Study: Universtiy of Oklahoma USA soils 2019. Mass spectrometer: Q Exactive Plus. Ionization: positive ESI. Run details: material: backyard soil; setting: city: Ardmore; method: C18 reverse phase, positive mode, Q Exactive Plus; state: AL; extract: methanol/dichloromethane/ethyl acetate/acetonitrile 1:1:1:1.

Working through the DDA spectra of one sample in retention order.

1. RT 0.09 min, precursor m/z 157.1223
(55.055, 100) <C4H7+ loss of C5H10O2>
(57.070, 21) <C4H9+ loss of C5H8O2>
(59.050, 5) <C3H7O+ loss of C6H10O>
(67.055, 7) <C5H7+ loss of C4H10O2>
(69.034, 4) <C4H5O+ loss of C5H12O>
(69.070, 75) <C5H9+ loss of C4H8O2>
(70.065, 4)
(71.050, 6)
(71.086, 4) <C5H11+ loss of C4H6O2>
(72.081, 6)
(73.029, 4)
(79.055, 9) <C6H7+ loss of C3H10O2>
(80.115, 4)
(81.070, 10) <C6H9+ loss of C3H8O2>
(83.050, 22) <C5H7O+ loss of C4H10O>
(83.086, 45) <C6H11+ loss of C3H6O2>
(84.045, 7)
(86.097, 9)
(93.070, 25) <C7H9+ loss of C2H8O2>
(95.086, 9) <C7H11+ loss of C2H6O2>
(97.029, 5)
(97.065, 21) <C6H9O+ loss of C3H8O>
(97.102, 30) <C7H13+ loss of C2H4O2>
(111.044, 5)
(111.081, 15)
(111.117, 5) <C8H15+ loss of CH2O2>
(121.101, 8) <C9H13+ loss of 2 H2O>
(129.102, 15)
(139.075, 5)
(139.112, 16) <C9H15O+ loss of H2O>
(157.122, 7) <C9H17O2+ precursor>
Tentative: 4S-Hydroxy-2E-nonenal (C9H16O2, [M+H]+), CCCCCC(O)C=CC=O, or a close isomer. Could also be Allyl hexanoate (C=CCOC(=O)CCCCC). (Fatty Acyls)

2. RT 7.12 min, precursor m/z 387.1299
(51.956, 3)
(54.003, 3)
(54.035, 3)
(93.057, 24) <C6H7N+•>
(108.985, 3)
(109.053, 12) <C6H7NO+•>
(111.032, 5)
(119.003, 3)
(120.044, 14) <C7H6NO+>
(121.052, 15) <C7H7NO+•>
(122.047, 4)
(122.060, 6) <C7H8NO+>
(124.076, 39) <C7H10NO+>
(138.055, 20) <C7H8NO2+>
(141.106, 4)
(150.042, 18) <C7H6N2O2+•>
(150.054, 4) <C8H8NO2+>
(152.058, 33) <C7H8N2O2+•>
(153.030, 7) <C6H5N2O3+>
(153.042, 27) <C5H5N4O2+>
(167.045, 100) <C7H7N2O3+>
(168.053, 50) <C7H8N2O3+•>
(169.061, 32) <C7H9N2O3+>
(181.936, 3)
(194.056, 14) <C8H8N3O3+ loss of C10H11NO3>
(196.210, 3)
(236.066, 5) <C10H10N3O4+ loss of C8H9NO2>
(264.061, 40) <C11H10N3O5+ loss of C7H9NO>
(303.184, 6)
(309.981, 3)
(387.129, 5) <C18H19N4O6+ precursor>
Ion C18H19N4O6+, likely [M+H]+ of C18H18N4O6; structure open.
Ranked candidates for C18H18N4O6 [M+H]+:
  COc1cc([N+](=O)[O-])ccc1N=NC(C(C)=O)C(=O)Nc1ccccc1OC 0.49
  COc1ccc(N=NC(C(C)=O)C(=O)Nc2ccccc2OC)c([N+](=O)[O-])c1 0.18
  none of these 0.33

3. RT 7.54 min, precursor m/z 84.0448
(55.046, 1)
(56.050, 23) <C3H6N+ loss of CO>
(84.045, 100) <C4H6NO+ precursor>
Ion formula C4H6NO+; adduct and structure open. May be an in-source fragment.

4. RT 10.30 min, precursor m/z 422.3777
(71.086, 1)
(106.065, 4) <C7H8N+>
(120.081, 2) <C8H10N+>
(134.096, 33) <C9H12N+>
(148.112, 10) <C10H14N+>
(162.127, 1)
(336.267, 16) <C24H34N+ loss of C6H14>
(337.274, 3)
(350.284, 2) <C25H36N+ loss of C5H12>
(351.287, 1)
(422.377, 100) <C30H48N+ precursor>
Ion C30H48N+, likely [M+H]+ of C30H47N; structure open. Likely class: Benzene and substituted derivatives.
